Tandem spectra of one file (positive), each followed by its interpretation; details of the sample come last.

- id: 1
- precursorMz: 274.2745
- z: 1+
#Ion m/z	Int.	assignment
57.0703	18	C4H9+
70.0654	20	C4H8N+
71.0859	18	C5H11+
73.0287	40	C3H5O2+
73.0657	13	C4H9O+
88.0758	50	C4H10NO+
97.9559	16
106.0862	36	C4H12NO2+
124.0869	20
140.0704	20
143.1888	16
153.0773	16
163.0307	13
168.1379	15
176.9720	13
242.2190	13
256.2636	38	C16H34NO+
257.1033	16
274.2742	1000	C16H36NO2+ (precursor)
Call: Composition C16H36NO2+; not identified further. Estimated probability 1.00. Retention time: 486 s.
Candidates, with the chance of each: Palmitic acid, CCCCCCCCCCCCCCCC(=O)O as [M+NH4]+ (30%); Lauryldiethanolamine, CCCCCCCCCCCCN(CCO)CCO as [M+H]+ (30%); Methyl pentadecanoate, CCCCCCCCCCCCCCC(=O)OC as [M+NH4]+ (3%); not listed (37%)

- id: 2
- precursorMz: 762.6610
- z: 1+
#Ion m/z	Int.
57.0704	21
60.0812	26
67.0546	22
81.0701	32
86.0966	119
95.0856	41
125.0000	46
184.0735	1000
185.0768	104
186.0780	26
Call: No confident match or formula. Retention time: 487 s.

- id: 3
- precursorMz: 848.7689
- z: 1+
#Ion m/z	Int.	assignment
55.0548	226	C4H7+
57.0704	719	C4H9+
67.0546	537	C5H7+
69.0703	597	C5H9+
71.0859	530	C5H11+
79.0544	108	C6H7+
81.0701	971	C6H9+
83.0857	467	C6H11+
85.1013	257	C6H13+
93.0700	181	C7H9+
95.0856	1000	C7H11+
96.0890	112
97.1013	370	C7H13+
107.0855	121	C8H11+
109.1012	468	C8H13+
111.1168	156	C8H15+
121.1012	280	C9H13+
123.1167	271	C9H15+
135.1167	258	C10H15+
137.1326	120	C10H17+
149.1329	102	C11H17+
263.2372	82	C18H31O+
549.4875	476	C35H65O4+
550.4906	225
551.5028	192	C35H67O4+
575.5020	112
577.5214	96	C37H69O4+
603.5343	112	C39H71O4+
Call: Tentative composition C53H102NO6+. Retention time: 488 s.

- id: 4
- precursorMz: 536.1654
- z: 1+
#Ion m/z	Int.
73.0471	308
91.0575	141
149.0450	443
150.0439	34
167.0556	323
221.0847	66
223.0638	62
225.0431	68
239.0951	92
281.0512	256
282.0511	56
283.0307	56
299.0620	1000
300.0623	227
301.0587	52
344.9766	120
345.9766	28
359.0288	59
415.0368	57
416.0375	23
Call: No annotation. Retention time: 489 s.

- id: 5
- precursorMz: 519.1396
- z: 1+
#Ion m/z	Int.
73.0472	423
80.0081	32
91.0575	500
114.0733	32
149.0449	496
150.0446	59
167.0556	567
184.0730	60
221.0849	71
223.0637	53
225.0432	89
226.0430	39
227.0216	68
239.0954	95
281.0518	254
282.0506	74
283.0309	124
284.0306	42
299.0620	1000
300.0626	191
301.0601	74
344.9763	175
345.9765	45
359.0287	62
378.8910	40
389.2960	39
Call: Unknown. Retention time: 492 s.

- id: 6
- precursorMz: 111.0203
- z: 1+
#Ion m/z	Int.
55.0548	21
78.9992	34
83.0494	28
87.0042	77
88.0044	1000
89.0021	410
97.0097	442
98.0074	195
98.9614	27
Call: No annotation. Retention time: 493 s.

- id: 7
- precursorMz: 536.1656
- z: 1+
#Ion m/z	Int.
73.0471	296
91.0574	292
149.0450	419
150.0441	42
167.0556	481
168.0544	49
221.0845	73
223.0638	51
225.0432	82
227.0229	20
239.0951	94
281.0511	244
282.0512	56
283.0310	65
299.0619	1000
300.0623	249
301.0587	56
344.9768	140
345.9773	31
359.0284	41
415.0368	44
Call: No confident match or formula. Retention time: 500 s.

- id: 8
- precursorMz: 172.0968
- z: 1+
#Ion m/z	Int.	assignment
72.0447	97	C3H6NO+
72.0811	145	C4H10N+
72.9375	107
84.9597	81
86.0965	92	C5H12N+
89.0711	94
89.9400	161
90.9477	171
98.0601	159	C5H8NO+
99.0441	82	C5H7O2+
100.1121	1000	C6H14N+
107.9505	214
109.1012	81
111.0442	168	C6H7O2+
112.0754	86	C6H10NO+
125.9610	159
126.0550	579	C6H8NO2+
126.0914	137	C7H12NO+
127.0390	501	C6H7O3+
128.0708	88	C6H10NO2+
128.1434	116
130.9665	845
138.0550	377	C7H8NO2+
144.0657	171	C6H10NO3+
148.9771	816
149.9612	174
154.0865	92	C8H12NO2+
172.0969	401	C8H14NO3+ (precursor)
Call: Composition C8H14NO3+; not identified further. Estimated probability 0.94. Retention time: 516 s.

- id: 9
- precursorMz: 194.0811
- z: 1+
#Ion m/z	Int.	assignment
58.0656	301	C3H8N+
70.0655	135	C4H8N+
80.0496	126	C5H6N+
81.9696	130
83.0490	128	C5H7O+
89.0598	188	C4H9O2+
98.0600	327	C5H8NO+
102.8963	114
107.0855	144	C8H11+
108.0444	177	C6H6NO+
110.0602	151	C6H8NO+
120.0372	113
120.0808	240	C8H10N+
122.0603	169	C7H8NO+
125.9642	207
131.9510	138
135.0440	1000	C8H7O2+
148.0392	188	C8H6NO2+
148.0758	363	C9H10NO+
149.0710	186
149.9618	199
152.0707	220	C8H10NO2+
167.0816	196
172.0852	122
172.9772	144
176.0706	268	C10H10NO2+
177.1022	297
194.0813	750	C10H12NO3+ (precursor)
Call: Composition C10H12NO3+; not identified further. Estimated probability 0.99. Retention time: 519 s.

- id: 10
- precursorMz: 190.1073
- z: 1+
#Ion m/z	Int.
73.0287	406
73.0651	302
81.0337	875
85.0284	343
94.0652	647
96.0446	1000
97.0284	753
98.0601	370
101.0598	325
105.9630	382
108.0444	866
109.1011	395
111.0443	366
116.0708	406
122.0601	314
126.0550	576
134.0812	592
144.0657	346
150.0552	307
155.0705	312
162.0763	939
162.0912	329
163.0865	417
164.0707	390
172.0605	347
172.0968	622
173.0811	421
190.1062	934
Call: Unassigned. Retention time: 525 s.

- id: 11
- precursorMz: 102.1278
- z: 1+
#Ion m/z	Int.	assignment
56.0500	12
56.9653	6
57.0704	8	C4H9+
58.0656	45	C3H8N+
60.0449	110
72.0811	21	C4H10N+
74.0603	15
74.0967	132	C4H12N+
75.1001	7
84.0809	20
84.9598	13
85.0285	10
102.1278	1000	C6H16N+ (precursor)
Call: C6H16N+; most likely C6H15N as [M+H]+. No structure assigned. Class: Organonitrogen compounds. Estimated probability 0.97. Retention time: 528 s.
Candidates for C6H15N [M+H]+, with the chance of each: Triethylamine, CCN(CC)CC (56%); not listed (44%)

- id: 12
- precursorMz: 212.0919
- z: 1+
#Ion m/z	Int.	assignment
55.9350	211
80.0498	261	C5H6N+
81.0337	425	C5H5O+
81.0700	194	C6H9+
88.0758	623	C4H10NO+
92.0493	245	C6H6N+
93.0469	199
111.0440	328	C6H7O2+
130.1198	199
134.0601	420	C8H8NO+
135.1168	205
148.0757	303	C9H10NO+
149.0710	471
152.0708	223	C8H10NO2+
156.9374	203
157.0762	358
164.8610	205
166.0865	253	C9H12NO2+
183.9123	298
184.0629	299
184.0974	216	C9H14NO3+
185.0714	567
194.0814	1000	C10H12NO3+
195.0762	481
204.2605	193
212.0920	787	C10H14NO4+ (precursor)
Call: Composition C10H14NO4+; not identified further. Estimated probability 0.99. Retention time: 532 s.

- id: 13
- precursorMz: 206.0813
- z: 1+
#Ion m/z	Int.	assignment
69.0340	111	C4H5O+
73.0652	69
80.0498	154	C5H6N+
81.0337	1000	C5H5O+
84.0446	76	C4H6NO+
85.0284	81	C4H5O2+
90.9477	102
95.0128	106	C5H3O2+
98.0599	71	C5H8NO+
108.0445	158	C6H6NO+
110.0601	191	C6H8NO+
111.0440	175	C6H7O2+
124.0067	67
125.0965	93
134.9614	68
148.0757	86	C9H10NO+
149.0600	78	C9H9O2+
160.0759	160	C10H10NO+
162.0560	75	C9H8NO2+
162.0915	138	C10H12NO+
187.0865	184
188.0706	295	C11H10NO2+
188.0903	117
189.1023	118
189.1118	99
190.0864	171
190.1071	87
206.0813	872	C11H12NO3+ (precursor)
Call: Composition C11H12NO3+; not identified further. Estimated probability 0.99. Retention time: 533 s.

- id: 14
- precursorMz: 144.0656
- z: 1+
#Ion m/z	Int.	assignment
53.0391	28
55.0548	44	C4H7+
57.0340	59	C3H5O+
69.0338	45	C4H5O+
70.0655	69	C4H8N+
71.0495	257	C4H7O+
72.0811	54	C4H10N+
80.0497	39
81.0337	128	C5H5O+
84.0446	164	C4H6NO+
84.9599	649
85.0286	161	C4H5O2+
96.0445	55	C5H6NO+
97.0285	79	C5H5O2+
98.0601	330	C5H8NO+
98.0966	37
99.0441	1000	C5H7O2+
100.0393	34
100.1121	231
102.0550	58	C4H8NO2+
102.9703	112
109.0285	87	C6H5O2+
114.1152	95
116.9720	72
125.0234	172
126.0550	136	C6H8NO2+
127.0390	314	C6H7O3+
144.0656	473	C6H10NO3+ (precursor)
Call: Composition C6H10NO3+; not identified further. Estimated probability 0.98. Retention time: 537 s.

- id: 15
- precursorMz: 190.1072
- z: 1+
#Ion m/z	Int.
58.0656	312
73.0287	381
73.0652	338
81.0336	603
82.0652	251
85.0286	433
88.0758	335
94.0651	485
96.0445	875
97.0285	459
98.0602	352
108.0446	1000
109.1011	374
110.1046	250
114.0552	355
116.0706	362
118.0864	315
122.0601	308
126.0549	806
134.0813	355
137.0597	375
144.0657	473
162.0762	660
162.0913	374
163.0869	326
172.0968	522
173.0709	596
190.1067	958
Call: No confident match or formula. Retention time: 538 s.

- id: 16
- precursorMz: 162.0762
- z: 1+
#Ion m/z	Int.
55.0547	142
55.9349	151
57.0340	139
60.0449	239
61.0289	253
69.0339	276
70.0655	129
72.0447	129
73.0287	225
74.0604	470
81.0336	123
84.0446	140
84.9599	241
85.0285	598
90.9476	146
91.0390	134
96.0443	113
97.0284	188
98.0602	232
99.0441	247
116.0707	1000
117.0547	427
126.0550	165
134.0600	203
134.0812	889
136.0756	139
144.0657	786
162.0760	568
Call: Unknown. Retention time: 556 s.

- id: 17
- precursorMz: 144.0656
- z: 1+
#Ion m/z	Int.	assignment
53.0391	40	C4H5+
55.0548	61	C4H7+
57.0340	51	C3H5O+
69.0339	48	C4H5O+
70.0655	75	C4H8N+
71.0495	257	C4H7O+
72.0812	54	C4H10N+
80.0497	40	C5H6N+
81.0337	135	C5H5O+
84.0446	197	C4H6NO+
84.9599	822
85.0286	122	C4H5O2+
96.0445	78	C5H6NO+
97.0285	94	C5H5O2+
98.0601	345	C5H8NO+
98.0965	45
99.0441	1000	C5H7O2+
100.1121	314
102.0550	56	C4H8NO2+
102.9703	145
109.0285	68	C6H5O2+
114.1153	81
116.9720	71
120.9809	48
125.0234	201
126.0550	145	C6H8NO2+
127.0390	319	C6H7O3+
144.0656	508	C6H10NO3+ (precursor)
Call: Composition C6H10NO3+; not identified further. Estimated probability 0.98. Retention time: 580 s.

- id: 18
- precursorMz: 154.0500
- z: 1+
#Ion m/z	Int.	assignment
58.0657	80
59.0735	48
67.0547	42	C5H7+
68.0499	56	C4H6N+
80.0497	199	C5H6N+
81.0337	125	C5H5O+
81.0702	38
83.0494	32
95.0492	23
96.0809	40
98.0602	57	C5H8NO+
107.0605	59
108.0445	1000	C6H6NO+
108.0808	89
109.0286	93	C6H5O2+
109.0478	102
109.1012	30
110.0600	37
111.0442	26
125.0711	194
126.0551	754	C6H8NO2+
127.0584	54
130.0169	37
135.0917	32
136.0394	22
136.0758	159
137.0711	34
154.0502	65	C7H8NO3+ (precursor)
Call: C7H8NO3+; most likely C7H7NO3 as [M+H]+. No structure assigned. Estimated probability 0.81. Retention time: 590 s.

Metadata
Mass spectrometer: Q Exactive
Study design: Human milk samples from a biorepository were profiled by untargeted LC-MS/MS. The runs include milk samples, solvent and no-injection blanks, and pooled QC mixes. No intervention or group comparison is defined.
Run type: blank
Method: solvent blank
Repository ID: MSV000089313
